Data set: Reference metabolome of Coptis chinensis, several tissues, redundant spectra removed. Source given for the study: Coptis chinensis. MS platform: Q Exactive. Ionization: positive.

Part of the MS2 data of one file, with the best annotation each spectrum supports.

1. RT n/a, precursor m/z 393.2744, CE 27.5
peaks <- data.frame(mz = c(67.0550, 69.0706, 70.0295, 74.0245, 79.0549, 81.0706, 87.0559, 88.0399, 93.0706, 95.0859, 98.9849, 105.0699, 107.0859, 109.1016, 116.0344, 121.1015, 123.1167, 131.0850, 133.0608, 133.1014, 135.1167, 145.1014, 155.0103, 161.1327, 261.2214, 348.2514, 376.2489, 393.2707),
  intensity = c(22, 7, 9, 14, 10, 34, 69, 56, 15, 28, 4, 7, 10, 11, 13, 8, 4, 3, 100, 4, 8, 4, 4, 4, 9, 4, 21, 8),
  ann = c("C5H7+", "C5H9+", "C3H4NO+", "C2H4NO2+", "C6H7+", "C6H9+", "C3H7N2O+", "C3H6NO2+", "C7H9+", "C7H11+", NA, "C8H9+", "C8H11+", "C8H13+", "C4H6NO3+", "C9H13+", "C9H15+", NA, "C4H9N2O3+", "C10H13+", "C10H15+", "C11H13+", NA, NA, "C18H29O+", NA, "C22H34NO4+ (NH3 lost)", "C22H37N2O4+ precursor"))
-> C22H37N2O4+; most likely C22H36N2O4 as [M+H]+. No structure assigned. Confidence 0.99.

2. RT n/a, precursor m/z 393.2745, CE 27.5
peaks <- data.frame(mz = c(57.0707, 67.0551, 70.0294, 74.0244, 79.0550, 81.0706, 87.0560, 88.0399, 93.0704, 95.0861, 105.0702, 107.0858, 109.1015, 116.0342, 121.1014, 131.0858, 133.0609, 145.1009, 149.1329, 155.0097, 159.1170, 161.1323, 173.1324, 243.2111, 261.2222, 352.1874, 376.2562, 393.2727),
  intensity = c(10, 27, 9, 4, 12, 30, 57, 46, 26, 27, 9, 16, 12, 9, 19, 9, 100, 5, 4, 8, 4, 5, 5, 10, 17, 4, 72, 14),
  ann = c("C4H9+", "C5H7+", "C3H4NO+", "C2H4NO2+", "C6H7+", "C6H9+", "C3H7N2O+", "C3H6NO2+", "C7H9+", "C7H11+", "C8H9+", "C8H11+", "C8H13+", "C4H6NO3+", "C9H13+", "C10H11+", "C4H9N2O3+", "C11H13+", "C11H17+", "C5H3N2O4+", "C12H15+", "C12H17+", "C13H17+", "C18H27+", "C18H29O+", NA, NA, "C22H37N2O4+ precursor"))
-> C22H37N2O4+; most likely C22H36N2O4 as [M+H]+. No structure assigned. Likely class: Carboxylic acids and derivatives. Confidence 0.95.

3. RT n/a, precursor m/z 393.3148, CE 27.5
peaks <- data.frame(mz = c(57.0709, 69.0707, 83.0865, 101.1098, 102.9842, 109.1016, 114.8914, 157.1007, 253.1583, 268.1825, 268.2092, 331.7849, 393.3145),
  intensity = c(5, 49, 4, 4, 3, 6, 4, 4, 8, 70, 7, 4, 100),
  ann = c("C4H9+", "C5H9+", "C6H11+", NA, NA, "C8H13+", NA, "C12H13+", "C18H21O+", "C19H24O+•", NA, NA, "C28H41O+ precursor"))
-> Ion formula C28H41O+; adduct and structure open. Confidence 0.91.
Candidates for C28H40O [M+H]+, with the chance of each: CC(C)C(C)C=CC(C)C1CC=C2C3=C(CCC21C)C1(C)CCC(=O)C=C1CC3 (in silico): 0.10 | not listed: 0.90

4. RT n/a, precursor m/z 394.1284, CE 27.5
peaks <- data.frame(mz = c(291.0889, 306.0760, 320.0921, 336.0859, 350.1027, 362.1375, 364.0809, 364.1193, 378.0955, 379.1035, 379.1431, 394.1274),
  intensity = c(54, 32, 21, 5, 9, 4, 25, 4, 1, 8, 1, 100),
  ann = c("C18H13NO3+•", "C18H12NO4+ (C4H8O2 lost)", "C19H14NO4+ (C3H6O2 lost)", "C19H14NO5+ (C3H6O lost)", "C20H16NO5+ (C2H4O lost)", NA, "C20H14NO6+ (C2H6 lost)", "C21H18NO5+ (CH2O lost)", NA, NA, NA, "C22H20NO6+ precursor"))
-> Ion formula C22H20NO6+; adduct and structure open. Confidence 0.99.
Candidates, with the chance of each: Dihydromacarpine, COc1cc2c(c3c1-c1cc(OC)c4cc5c(cc4c1N(C)C3)OCO5)OCO2 as [M+H]+: 0.17 | COc1cc2c[n+]3c(cc2c2c1OCOC2)-c1c(cc2c(c1OC)OCO2)CC3 as [M]+: 0.04 | not listed: 0.79

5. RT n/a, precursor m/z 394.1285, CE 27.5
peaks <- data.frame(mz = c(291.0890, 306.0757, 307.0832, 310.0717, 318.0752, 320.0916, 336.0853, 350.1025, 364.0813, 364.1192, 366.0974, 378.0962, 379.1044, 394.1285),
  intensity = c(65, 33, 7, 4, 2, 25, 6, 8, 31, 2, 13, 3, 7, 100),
  ann = c("C18H13NO3+•", "C18H12NO4+ (C4H8O2 lost)", "C18H13NO4+•", "C17H12NO5+ (C5H8O lost)", NA, "C19H14NO4+ (C3H6O2 lost)", NA, "C20H16NO5+ (C2H4O lost)", "C20H14NO6+ (C2H6 lost)", NA, "C20H16NO6+ (C2H4 lost)", "C21H16NO6+ (CH4 lost)", "C21H17NO6+•", "C22H20NO6+ precursor"))
-> Ion formula C22H20NO6+; adduct and structure open. Confidence 0.99.

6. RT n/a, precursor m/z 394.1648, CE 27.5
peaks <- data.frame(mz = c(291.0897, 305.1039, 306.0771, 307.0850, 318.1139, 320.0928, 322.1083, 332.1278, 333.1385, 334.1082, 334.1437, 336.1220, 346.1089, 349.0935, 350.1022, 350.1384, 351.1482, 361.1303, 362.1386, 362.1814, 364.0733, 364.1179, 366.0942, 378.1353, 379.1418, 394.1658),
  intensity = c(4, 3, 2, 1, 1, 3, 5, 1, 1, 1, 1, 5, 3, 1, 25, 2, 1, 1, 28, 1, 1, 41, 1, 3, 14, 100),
  ann = c(NA, NA, NA, NA, NA, "C19H14NO4+ (C4H10O lost)", "C19H16NO4+ (C4H8O lost)", NA, NA, NA, NA, "C20H18NO4+ (C3H6O lost)", "C21H16NO4+ (C2H8O lost)", NA, "C20H16NO5+ (C3H8 lost)", "C21H20NO4+ (C2H4O lost)", NA, NA, "C22H20NO4+ (CH4O lost)", NA, NA, "C21H18NO5+ (C2H6 lost)", NA, "C22H20NO5+ (CH4 lost)", "C22H21NO5+•", "C23H24NO5+ precursor"))
-> Ion formula C23H24NO5+; adduct and structure open. Confidence 0.99.

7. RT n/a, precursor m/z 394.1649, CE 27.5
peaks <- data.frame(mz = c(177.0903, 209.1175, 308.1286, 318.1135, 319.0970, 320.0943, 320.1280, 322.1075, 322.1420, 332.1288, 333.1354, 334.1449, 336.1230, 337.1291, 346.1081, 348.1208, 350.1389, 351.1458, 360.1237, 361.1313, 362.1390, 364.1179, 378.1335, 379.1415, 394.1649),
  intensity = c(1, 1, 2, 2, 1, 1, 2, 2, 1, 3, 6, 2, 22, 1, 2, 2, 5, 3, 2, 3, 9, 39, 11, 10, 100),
  ann = c(NA, NA, "C19H18NO3+ (C4H6O2 lost)", "C20H16NO3+ (C3H8O2 lost)", NA, NA, "C20H18NO3+ (C3H6O2 lost)", "C19H16NO4+ (C4H8O lost)", NA, "C21H18NO3+ (C2H6O2 lost)", "C21H19NO3+•", "C21H20NO3+ (C2H4O2 lost)", "C20H18NO4+ (C3H6O lost)", NA, "C21H16NO4+ (C2H8O lost)", NA, "C21H20NO4+ (C2H4O lost)", NA, "C22H18NO4+ (CH6O lost)", NA, "C22H20NO4+ (CH4O lost)", "C21H18NO5+ (C2H6 lost)", "C22H20NO5+ (CH4 lost)", "C22H21NO5+•", "C23H24NO5+ precursor"))
-> Ion formula C23H24NO5+; adduct and structure open. Confidence 1.00.

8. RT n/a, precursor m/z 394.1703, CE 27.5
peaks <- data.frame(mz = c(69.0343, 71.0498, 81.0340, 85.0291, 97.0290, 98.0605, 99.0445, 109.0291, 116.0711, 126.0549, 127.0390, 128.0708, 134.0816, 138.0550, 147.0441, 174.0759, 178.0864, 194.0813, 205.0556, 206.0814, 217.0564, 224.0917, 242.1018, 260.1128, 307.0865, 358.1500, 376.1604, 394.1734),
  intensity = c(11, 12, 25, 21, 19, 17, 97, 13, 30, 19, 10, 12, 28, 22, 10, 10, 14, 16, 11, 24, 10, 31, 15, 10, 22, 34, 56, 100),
  ann = c("C4H5O+", "C4H7O+", "C5H5O+", "C4H5O2+", "C5H5O2+", "C5H8NO+", "C5H7O2+", "C6H5O2+", "C5H10NO2+", "C6H8NO2+", "C6H7O3+", "C6H10NO2+", "C5H12NO3+", "C7H8NO2+", "C9H7O2+", "C7H12NO4+", "C10H12NO2+", "C10H12NO3+", NA, "C11H12NO3+", "C5H13O9+", NA, "C11H16NO5+", "C11H18NO6+", NA, "C16H24NO8+ (2 H2O lost)", "C16H26NO9+ (H2O lost)", "C16H28NO10+ precursor"))
-> Ion formula C16H28NO10+; adduct and structure open. Confidence 0.96.

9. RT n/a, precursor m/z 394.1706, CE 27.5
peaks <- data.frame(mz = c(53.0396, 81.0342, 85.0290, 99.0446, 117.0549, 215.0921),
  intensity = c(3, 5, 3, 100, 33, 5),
  ann = c(NA, "C5H5O+", NA, "C5H7O2+", "C5H9O3+", "C10H15O5+"))
-> Ion formula probably C16H28NO10+. Confidence 0.84.

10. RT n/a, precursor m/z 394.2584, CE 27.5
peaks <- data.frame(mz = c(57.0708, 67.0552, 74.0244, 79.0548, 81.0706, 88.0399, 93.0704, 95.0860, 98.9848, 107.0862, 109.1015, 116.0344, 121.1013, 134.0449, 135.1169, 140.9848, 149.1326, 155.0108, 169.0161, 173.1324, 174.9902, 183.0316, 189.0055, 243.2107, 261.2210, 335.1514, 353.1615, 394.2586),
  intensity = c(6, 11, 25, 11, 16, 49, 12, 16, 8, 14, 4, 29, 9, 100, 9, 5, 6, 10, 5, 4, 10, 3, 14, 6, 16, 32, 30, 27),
  ann = c("C4H9+", "C5H7+", "C2H4NO2+", "C6H7+", "C6H9+", "C3H6NO2+", "C7H9+", "C7H11+", NA, "C8H11+", NA, "C4H6NO3+", "C9H13+", "C4H8NO4+", "C10H15+", NA, "C11H17+", NA, NA, NA, NA, NA, NA, "C18H27+", "C18H29O+", NA, NA, "C22H36NO5+ precursor"))
-> C22H36NO5+; most likely C22H35NO5 as [M+H]+. No structure assigned. Confidence 0.94.

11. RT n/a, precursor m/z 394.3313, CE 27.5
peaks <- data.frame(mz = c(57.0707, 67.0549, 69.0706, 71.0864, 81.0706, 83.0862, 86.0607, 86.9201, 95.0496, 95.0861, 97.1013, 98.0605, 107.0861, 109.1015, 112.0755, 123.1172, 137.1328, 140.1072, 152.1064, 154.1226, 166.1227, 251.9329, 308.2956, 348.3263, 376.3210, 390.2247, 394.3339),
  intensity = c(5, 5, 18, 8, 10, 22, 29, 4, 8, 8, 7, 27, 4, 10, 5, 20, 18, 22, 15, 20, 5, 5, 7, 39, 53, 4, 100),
  ann = c("C4H9+", "C5H7+", "C5H9+", "C5H11+", "C6H9+", "C6H11+", "C4H8NO+", NA, "C6H7O+", "C7H11+", "C7H13+", "C5H8NO+", "C8H11+", "C8H13+", "C6H10NO+", "C9H15+", "C10H17+", "C8H14NO+", "C9H14NO+", "C9H16NO+", "C10H16NO+", NA, "C20H38NO+ (C4H6O2 lost)", "C23H42NO+ (CH2O2 lost)", "C24H42NO2+ (H2O lost)", NA, "C24H44NO3+ precursor"))
-> C24H44NO3+; most likely C24H43NO3 as [M+H]+. No structure assigned. Confidence 0.72.

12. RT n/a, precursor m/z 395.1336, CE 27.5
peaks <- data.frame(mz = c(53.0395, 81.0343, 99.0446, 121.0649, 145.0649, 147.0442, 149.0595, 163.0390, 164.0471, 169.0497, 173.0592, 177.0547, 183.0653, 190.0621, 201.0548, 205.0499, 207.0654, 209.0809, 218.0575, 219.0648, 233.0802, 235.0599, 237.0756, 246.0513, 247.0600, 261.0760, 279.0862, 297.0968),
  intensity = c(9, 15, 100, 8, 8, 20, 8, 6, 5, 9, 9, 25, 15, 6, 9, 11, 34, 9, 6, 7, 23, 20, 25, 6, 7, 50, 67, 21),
  ann = c("C4H5+", "C5H5O+", "C5H7O2+", "C8H9O+", "C10H9O+", "C9H7O2+", "C9H9O2+", "C9H7O3+", NA, "C8H9O4+", "C11H9O2+", "C10H9O3+", "C9H11O4+", NA, "C12H9O3+", "C11H9O4+", "C11H11O4+", "C11H13O4+", NA, "C12H11O4+", "C13H13O4+", "C12H11O5+", "C12H13O5+", NA, "C13H11O5+", "C14H13O5+", "C14H15O6+", "C14H17O7+ (C5H6O2 lost)"))
-> Ion formula probably C19H23O9+. Confidence 0.78.

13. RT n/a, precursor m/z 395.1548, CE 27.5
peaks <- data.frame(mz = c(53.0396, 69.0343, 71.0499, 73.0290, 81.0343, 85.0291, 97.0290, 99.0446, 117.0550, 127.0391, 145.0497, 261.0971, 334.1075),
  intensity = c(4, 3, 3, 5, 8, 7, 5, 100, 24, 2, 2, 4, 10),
  ann = c("C4H5+", NA, NA, "C3H5O2+", "C5H5O+", "C4H5O2+", "C5H5O2+", "C5H7O2+", "C5H9O3+", NA, NA, "C11H17O7+", NA))
-> Ion formula C16H27O11+; adduct and structure open. Confidence 0.90.

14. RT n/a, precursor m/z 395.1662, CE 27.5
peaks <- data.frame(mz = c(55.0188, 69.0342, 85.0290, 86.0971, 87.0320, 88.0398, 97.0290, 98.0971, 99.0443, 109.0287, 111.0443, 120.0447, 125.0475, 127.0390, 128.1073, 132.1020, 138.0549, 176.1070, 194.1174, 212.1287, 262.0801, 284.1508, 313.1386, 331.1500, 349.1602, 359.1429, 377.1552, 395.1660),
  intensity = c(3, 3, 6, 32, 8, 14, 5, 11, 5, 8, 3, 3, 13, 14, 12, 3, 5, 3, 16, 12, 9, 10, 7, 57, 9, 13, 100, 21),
  ann = c(NA, NA, "C4H5O2+", "C5H12N+", NA, "C3H6NO2+", "C5H5O2+", "C6H12N+", "C5H7O2+", "C6H5O2+", NA, NA, "C6H7NO2+•", "C6H7O3+", "C7H14NO+", NA, "C7H8NO2+", NA, "C11H16NO2+", "C11H18NO3+", NA, NA, "C14H21N2O6+ (CH6O4 lost)", "C14H23N2O7+ (CH2O2 + H2O lost)", "C14H25N2O8+ (CH2O2 lost)", NA, "C15H25N2O9+ (H2O lost)", "C15H27N2O10+ precursor"))
-> C15H27N2O10+; most likely C15H26N2O10 as [M+H]+. No structure assigned. Confidence 0.79.

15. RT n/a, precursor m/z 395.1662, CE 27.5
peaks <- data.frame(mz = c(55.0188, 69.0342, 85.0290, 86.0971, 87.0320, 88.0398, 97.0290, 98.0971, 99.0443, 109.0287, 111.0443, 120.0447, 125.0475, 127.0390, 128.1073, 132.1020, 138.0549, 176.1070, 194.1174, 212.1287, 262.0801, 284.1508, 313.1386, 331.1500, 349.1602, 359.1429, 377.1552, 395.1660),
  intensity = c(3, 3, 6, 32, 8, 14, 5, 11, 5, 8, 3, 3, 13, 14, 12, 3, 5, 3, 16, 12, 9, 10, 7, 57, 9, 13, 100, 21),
  ann = c(NA, NA, "C4H5O2+", "C5H12N+", NA, "C3H6NO2+", "C5H5O2+", "C6H12N+", "C5H7O2+", "C6H5O2+", NA, NA, "C6H7NO2+•", "C6H7O3+", "C7H14NO+", NA, "C7H8NO2+", NA, "C11H16NO2+", "C11H18NO3+", NA, NA, "C14H21N2O6+ (CH6O4 lost)", "C14H23N2O7+ (CH2O2 + H2O lost)", "C14H25N2O8+ (CH2O2 lost)", NA, "C15H25N2O9+ (H2O lost)", "C15H27N2O10+ precursor"))
-> C15H27N2O10+; most likely C15H26N2O10 as [M+H]+. No structure assigned. Confidence 0.79.

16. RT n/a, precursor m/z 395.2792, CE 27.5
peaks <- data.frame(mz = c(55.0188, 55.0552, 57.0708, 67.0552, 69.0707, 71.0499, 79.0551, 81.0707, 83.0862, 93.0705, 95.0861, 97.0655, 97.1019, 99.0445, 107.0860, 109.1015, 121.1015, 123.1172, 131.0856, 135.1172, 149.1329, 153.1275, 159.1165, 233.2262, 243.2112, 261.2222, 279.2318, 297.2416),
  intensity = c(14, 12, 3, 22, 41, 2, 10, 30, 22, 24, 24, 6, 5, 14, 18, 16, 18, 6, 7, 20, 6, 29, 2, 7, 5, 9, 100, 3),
  ann = c("C3H3O+", "C4H7+", NA, "C5H7+", "C5H9+", NA, "C6H7+", "C6H9+", "C6H11+", "C7H9+", "C7H11+", "C6H9O+", "C7H13+", "C5H7O2+", "C8H11+", "C8H13+", "C9H13+", "C9H15+", "C10H11+", "C10H15+", "C11H17+", "C10H17O+", NA, "C17H29+", "C18H27+", "C18H29O+", "C18H31O2+", NA))
-> Ion formula C23H39O5+; adduct and structure open. Confidence 1.00.

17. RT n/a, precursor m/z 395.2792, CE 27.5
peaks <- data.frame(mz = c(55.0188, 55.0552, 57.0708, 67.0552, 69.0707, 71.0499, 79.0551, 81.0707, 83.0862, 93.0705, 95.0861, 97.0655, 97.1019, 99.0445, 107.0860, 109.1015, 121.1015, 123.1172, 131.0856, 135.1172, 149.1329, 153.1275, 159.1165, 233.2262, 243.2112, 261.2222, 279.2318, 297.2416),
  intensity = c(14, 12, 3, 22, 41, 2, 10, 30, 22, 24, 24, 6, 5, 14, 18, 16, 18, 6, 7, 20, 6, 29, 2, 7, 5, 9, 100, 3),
  ann = c("C3H3O+", "C4H7+", NA, "C5H7+", "C5H9+", NA, "C6H7+", "C6H9+", "C6H11+", "C7H9+", "C7H11+", "C6H9O+", "C7H13+", "C5H7O2+", "C8H11+", "C8H13+", "C9H13+", "C9H15+", "C10H11+", "C10H15+", "C11H17+", "C10H17O+", NA, "C17H29+", "C18H27+", "C18H29O+", "C18H31O2+", NA))
-> Ion formula C23H39O5+; adduct and structure open. Confidence 1.00.

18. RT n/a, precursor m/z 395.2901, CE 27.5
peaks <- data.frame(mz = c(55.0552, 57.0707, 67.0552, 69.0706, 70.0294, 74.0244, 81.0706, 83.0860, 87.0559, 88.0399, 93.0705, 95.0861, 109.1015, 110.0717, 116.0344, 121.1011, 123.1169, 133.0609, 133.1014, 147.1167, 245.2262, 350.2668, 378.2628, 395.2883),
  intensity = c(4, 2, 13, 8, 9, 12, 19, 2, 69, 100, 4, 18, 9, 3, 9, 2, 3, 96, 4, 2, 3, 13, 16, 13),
  ann = c("C4H7+", "C4H9+", "C5H7+", "C5H9+", "C3H4NO+", "C2H4NO2+", "C6H9+", "C6H11+", "C3H7N2O+", "C3H6NO2+", "C7H9+", "C7H11+", "C8H13+", NA, "C4H6NO3+", "C9H13+", "C9H15+", "C4H9N2O3+", "C10H13+", "C11H15+", NA, NA, NA, "C22H39N2O4+ precursor"))
-> Level 3: C22H38N2O4 | [M+H]+ | FA 18:2 amide of asparagine or isomer.

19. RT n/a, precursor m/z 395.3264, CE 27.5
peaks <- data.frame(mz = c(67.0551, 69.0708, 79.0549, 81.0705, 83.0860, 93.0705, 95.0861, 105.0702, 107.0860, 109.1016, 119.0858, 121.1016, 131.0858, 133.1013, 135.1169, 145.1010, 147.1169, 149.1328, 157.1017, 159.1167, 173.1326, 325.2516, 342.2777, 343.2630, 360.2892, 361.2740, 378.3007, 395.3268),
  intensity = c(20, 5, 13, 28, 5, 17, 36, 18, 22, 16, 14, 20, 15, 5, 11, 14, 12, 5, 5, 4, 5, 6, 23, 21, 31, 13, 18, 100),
  ann = c("C5H7+", "C5H9+", "C6H7+", "C6H9+", "C6H11+", "C7H9+", "C7H11+", "C8H9+", "C8H11+", "C8H13+", "C9H11+", "C9H13+", "C10H11+", "C10H13+", "C10H15+", "C11H13+", "C11H15+", "C11H17+", "C12H13+", "C12H15+", "C13H17+", NA, NA, NA, "C23H38NO2+ (H2O + NH3 lost)", NA, "C23H40NO3+ (NH3 lost)", "C23H43N2O3+ precursor"))
-> Ion formula C23H43N2O3+; adduct and structure open. Confidence 0.99.

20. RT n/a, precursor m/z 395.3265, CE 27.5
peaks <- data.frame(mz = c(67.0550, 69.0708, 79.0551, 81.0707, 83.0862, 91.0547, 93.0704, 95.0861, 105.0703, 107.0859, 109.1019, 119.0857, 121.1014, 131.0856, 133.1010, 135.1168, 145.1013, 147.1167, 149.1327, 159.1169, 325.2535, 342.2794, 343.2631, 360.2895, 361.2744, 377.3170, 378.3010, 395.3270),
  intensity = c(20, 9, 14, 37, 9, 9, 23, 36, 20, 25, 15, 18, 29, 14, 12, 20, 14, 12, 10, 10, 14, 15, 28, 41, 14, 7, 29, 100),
  ann = c("C5H7+", "C5H9+", "C6H7+", "C6H9+", "C6H11+", "C7H7+", "C7H9+", "C7H11+", "C8H9+", "C8H11+", "C8H13+", "C9H11+", "C9H13+", "C10H11+", "C10H13+", "C10H15+", "C11H13+", "C11H15+", "C11H17+", "C12H15+", NA, "C23H36NO+ (2 H2O + NH3 lost)", NA, "C23H38NO2+ (H2O + NH3 lost)", NA, "C23H41N2O2+ (H2O lost)", "C23H40NO3+ (NH3 lost)", "C23H43N2O3+ precursor"))
-> Ion formula C23H43N2O3+; adduct and structure open. Confidence 0.99.
